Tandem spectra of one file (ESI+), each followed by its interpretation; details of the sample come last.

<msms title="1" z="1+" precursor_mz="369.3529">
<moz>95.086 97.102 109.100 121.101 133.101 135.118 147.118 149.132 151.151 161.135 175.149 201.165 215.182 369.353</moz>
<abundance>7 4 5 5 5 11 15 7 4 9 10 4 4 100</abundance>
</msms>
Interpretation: Composition C27H45+; not identified further. Likely class: Steroids and steroid derivatives. Eluted at 13.2 min.
Peaks: 369.353 = C27H45+ (precursor) | 201.165 = C15H21+ | 175.149 = C13H19+ | 149.132 = C11H17+ | 147.118 = C11H15+ | 135.118 = C10H15+ | 133.101 = C10H13+ | 121.101 = C9H13+ | 109.100 = C8H13+ | 97.102 = C7H13+ | 95.086 = C7H11+

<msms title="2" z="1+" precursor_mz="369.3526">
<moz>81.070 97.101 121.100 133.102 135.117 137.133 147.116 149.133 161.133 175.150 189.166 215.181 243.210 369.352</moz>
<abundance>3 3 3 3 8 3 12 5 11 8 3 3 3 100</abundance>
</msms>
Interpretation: Composition C27H45+; not identified further. Eluted at 13.2 min.
Peaks: 369.352 = C27H45+ (precursor) | 243.210 = C18H27+ | 215.181 = C16H23+ | 189.166 = C14H21+ | 161.133 = C12H17+ | 149.133 = C11H17+ | 147.116 = C11H15+ | 137.133 = C10H17+ | 135.117 = C10H15+ | 133.102 = C10H13+ | 121.100 = C9H13+ | 97.101 = C7H13+ | 81.070 = C6H9+

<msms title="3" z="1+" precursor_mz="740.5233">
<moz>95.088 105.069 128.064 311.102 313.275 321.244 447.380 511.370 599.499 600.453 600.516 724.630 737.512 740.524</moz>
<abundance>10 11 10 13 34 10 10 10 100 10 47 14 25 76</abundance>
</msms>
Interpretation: Lipid: PE 36:4 (C41H74NO8P, [M+H]+). Eluted at 13.2 min.
Peaks: 740.524 = C41H75NO8P+ (precursor) | 321.244 = C20H33O3+ | 313.275 = C19H37O3+ | 105.069 = C8H9+

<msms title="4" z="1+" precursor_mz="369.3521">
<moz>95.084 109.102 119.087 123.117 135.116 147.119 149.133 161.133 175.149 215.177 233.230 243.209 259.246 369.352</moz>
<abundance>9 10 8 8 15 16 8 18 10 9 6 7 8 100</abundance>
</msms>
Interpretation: Composition C27H45+; not identified further. Eluted at 13.3 min.
Peaks: 369.352 = C27H45+ (precursor) | 175.149 = C13H19+ | 161.133 = C12H17+ | 149.133 = C11H17+ | 147.119 = C11H15+ | 135.116 = C10H15+ | 123.117 = C9H15+ | 119.087 = C9H11+ | 109.102 = C8H13+

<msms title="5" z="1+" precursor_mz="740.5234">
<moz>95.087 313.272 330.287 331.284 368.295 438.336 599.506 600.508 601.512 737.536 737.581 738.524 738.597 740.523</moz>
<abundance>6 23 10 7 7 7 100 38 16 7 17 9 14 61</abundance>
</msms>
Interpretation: Lipid: PE 36:4 (C41H74NO8P, [M+H]+). Sum composition; the individual chains are not resolved. Eluted at 13.3 min.
Peaks: 740.523 = C41H75NO8P+ (precursor) | 599.506 = C39H67O4+ | 438.336 = C22H49NO5P+ | 331.284 = C19H39O4+ | 313.272 = C19H37O3+ | 95.087 = C7H11+

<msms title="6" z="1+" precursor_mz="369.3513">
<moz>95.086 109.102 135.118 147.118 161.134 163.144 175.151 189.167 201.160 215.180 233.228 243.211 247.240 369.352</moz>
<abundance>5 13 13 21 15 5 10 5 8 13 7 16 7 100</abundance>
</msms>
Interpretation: Composition C27H45+; not identified further. Eluted at 13.3 min.
Peaks: 369.352 = C27H45+ (precursor) | 243.211 = C18H27+ | 233.228 = C17H29+ | 215.180 = C16H23+ | 161.134 = C12H17+ | 147.118 = C11H15+ | 135.118 = C10H15+ | 109.102 = C8H13+ | 95.086 = C7H11+

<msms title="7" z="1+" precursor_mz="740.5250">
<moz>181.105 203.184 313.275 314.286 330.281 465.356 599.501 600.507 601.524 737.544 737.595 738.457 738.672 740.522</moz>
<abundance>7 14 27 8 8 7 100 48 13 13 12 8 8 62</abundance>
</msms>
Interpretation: PE 36:4, C41H74NO8P, [M+H]+; phosphatidylethanolamine by its class-specific fragments. Eluted at 13.3 min.
Peaks: 740.522 = C41H75NO8P+ (precursor) | 601.524 = C39H69O4+ | 465.356 = C28H49O5+ | 330.281 = C22H36NO+ | 314.286 = C22H36N+ | 313.275 = C19H37O3+

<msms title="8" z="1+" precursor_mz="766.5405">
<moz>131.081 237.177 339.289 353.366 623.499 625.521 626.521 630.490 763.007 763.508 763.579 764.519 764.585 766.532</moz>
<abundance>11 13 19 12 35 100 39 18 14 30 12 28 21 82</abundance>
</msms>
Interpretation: Level 4: C43H77NO8P+. Eluted at 13.4 min.
Peaks: 766.532 = C43H77NO8P+ (precursor) | 625.521 = C41H69O4+ | 339.289 = C21H39O3+

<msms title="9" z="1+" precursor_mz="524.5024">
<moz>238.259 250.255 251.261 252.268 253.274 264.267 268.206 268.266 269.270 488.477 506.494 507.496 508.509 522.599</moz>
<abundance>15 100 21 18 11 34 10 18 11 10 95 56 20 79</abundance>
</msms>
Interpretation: Lipid: Cer 33:1;O2 (C33H65NO3, [M+H]+). Eluted at 13.4 min.
Peaks: 506.494 = C33H64NO2+ loss of H2O | 268.266 = C17H34NO+ | 264.267 = C18H34N+ | 252.268 = C17H34N+ | 250.255 = C17H32N+

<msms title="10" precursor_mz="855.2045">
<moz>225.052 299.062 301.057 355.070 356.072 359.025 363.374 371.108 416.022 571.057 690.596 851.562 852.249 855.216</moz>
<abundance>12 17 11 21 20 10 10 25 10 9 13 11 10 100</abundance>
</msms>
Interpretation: No annotation. Eluted at 13.4 min.

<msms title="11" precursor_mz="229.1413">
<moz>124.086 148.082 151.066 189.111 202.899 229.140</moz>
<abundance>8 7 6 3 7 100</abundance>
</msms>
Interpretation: No confident match or formula. Eluted at 13.5 min.

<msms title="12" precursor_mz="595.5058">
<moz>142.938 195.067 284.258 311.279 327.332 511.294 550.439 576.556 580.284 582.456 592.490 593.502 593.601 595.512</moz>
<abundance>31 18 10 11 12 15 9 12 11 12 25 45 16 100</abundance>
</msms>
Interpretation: Unassigned. Eluted at 13.6 min.

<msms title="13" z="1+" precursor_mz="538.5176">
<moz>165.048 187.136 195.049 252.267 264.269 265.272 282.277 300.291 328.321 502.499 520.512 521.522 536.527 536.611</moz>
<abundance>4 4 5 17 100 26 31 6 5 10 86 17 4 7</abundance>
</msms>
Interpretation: Cer 18:1;O2/16:0, C34H67NO3, [M+H]+; ceramide by its class-specific fragments. Eluted at 13.7 min.
Peaks: 520.512 = C34H66NO2+ loss of H2O | 502.499 = C34H64NO+ loss of 2 H2O | 328.321 = C20H42NO2+ | 300.291 = C18H38NO2+ | 264.269 = C18H34N+

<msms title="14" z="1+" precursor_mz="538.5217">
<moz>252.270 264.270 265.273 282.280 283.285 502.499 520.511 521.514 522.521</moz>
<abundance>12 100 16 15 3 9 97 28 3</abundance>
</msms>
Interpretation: Fragments are those of a ceramide. Mass fits Cer 18:1;O2/16:0, C34H67NO3, as [M+H]+. Eluted at 13.8 min.
Peaks: 520.511 = C34H66NO2+ loss of H2O | 502.499 = C34H64NO+ loss of 2 H2O | 282.280 = C18H36NO+ | 264.270 = C18H34N+ | 252.270 = C17H34N+

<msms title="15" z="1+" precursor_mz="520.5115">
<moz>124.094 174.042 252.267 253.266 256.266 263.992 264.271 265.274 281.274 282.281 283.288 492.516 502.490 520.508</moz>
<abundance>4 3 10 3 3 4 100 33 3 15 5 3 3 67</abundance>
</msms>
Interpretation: Composition C34H66NO2+; not identified further. Eluted at 13.8 min.
Peaks: 520.508 = C34H66NO2+ (precursor) | 282.281 = C18H36NO+ | 264.271 = C18H34N+

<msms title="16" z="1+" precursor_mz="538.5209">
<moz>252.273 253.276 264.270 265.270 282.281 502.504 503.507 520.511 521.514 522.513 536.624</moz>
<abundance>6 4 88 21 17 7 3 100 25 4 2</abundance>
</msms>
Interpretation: Level 3: Cer 18:1;O2/16:0 | C34H67NO3 | [M+H]+. Double-bond positions are not determined. Eluted at 13.8 min.
Peaks: 520.511 = C34H66NO2+ loss of H2O | 282.281 = C18H36NO+ | 264.270 = C18H34N+

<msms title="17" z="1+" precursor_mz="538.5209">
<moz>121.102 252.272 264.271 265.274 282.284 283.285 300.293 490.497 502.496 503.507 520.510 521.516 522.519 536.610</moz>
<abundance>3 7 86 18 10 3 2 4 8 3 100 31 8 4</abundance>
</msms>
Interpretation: C34H67NO3, seen as [M+H]+: Cer 18:1;O2/16:0. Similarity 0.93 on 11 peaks. Eluted at 13.9 min.
Peaks: 520.510 = C34H66NO2+ loss of H2O | 502.496 = C34H64NO+ loss of 2 H2O | 490.497 = C33H64NO+ loss of CH4O2 | 264.271 = C18H34N+

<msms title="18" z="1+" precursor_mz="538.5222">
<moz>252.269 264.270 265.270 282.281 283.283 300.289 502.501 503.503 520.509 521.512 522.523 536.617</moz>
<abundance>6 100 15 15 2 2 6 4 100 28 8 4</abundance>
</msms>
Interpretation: ceramide; Cer 18:1;O2/16:0; C34H67NO3; [M+H]+. Eluted at 13.9 min.
Peaks: 520.509 = C34H66NO2+ loss of H2O | 502.501 = C34H64NO+ loss of 2 H2O | 282.281 = C18H36NO+ | 264.270 = C18H34N+ | 252.269 = C17H34N+

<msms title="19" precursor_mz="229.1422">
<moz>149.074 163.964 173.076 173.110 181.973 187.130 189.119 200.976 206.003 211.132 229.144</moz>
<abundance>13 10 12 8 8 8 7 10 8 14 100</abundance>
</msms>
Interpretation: Unknown. Eluted at 14.1 min.

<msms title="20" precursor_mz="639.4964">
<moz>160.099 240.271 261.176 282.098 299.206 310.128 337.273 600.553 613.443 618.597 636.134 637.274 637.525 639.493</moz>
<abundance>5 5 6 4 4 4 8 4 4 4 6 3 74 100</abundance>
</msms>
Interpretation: Unknown. Eluted at 14.2 min.

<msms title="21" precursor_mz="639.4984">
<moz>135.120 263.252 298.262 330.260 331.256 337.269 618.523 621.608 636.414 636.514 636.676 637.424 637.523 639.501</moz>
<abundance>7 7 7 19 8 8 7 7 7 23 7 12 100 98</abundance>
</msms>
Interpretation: No annotation. Eluted at 14.3 min.

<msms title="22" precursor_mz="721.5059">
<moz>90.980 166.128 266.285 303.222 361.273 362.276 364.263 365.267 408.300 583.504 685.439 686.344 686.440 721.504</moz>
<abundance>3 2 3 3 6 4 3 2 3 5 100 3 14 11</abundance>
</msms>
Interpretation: No confident match or formula. Eluted at 14.5 min.

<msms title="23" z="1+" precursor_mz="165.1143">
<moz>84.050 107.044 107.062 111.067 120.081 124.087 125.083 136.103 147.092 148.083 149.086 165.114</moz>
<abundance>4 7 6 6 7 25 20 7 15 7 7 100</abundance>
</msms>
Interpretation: Composition C8H13N4+; not identified further. Eluted at 14.6 min.
Peaks: 165.114 = C8H13N4+ (precursor) | 125.083 = C5H9N4+ loss of C3H4 | 124.087 = C6H10N3+ loss of C2H3N | 111.067 = C4H7N4+ loss of C4H6 | 107.062 = C6H7N2+ loss of C2H6N2

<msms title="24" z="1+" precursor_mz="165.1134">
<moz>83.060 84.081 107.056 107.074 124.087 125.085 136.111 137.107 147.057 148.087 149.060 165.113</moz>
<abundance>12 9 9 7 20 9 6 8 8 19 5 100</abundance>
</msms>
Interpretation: Composition C8H13N4+; not identified further. Eluted at 14.7 min.
Peaks: 165.113 = C8H13N4+ (precursor) | 148.087 = C8H10N3+ loss of NH3 | 124.087 = C6H10N3+ loss of C2H3N | 84.081 = C5H10N+ loss of C3H3N3 | 83.060 = C4H7N2+ loss of C4H6N2

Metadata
Organism: Mus musculus
Acquired on: maXis
Material: feces
Extract: ethanol-water (9:1)
Method: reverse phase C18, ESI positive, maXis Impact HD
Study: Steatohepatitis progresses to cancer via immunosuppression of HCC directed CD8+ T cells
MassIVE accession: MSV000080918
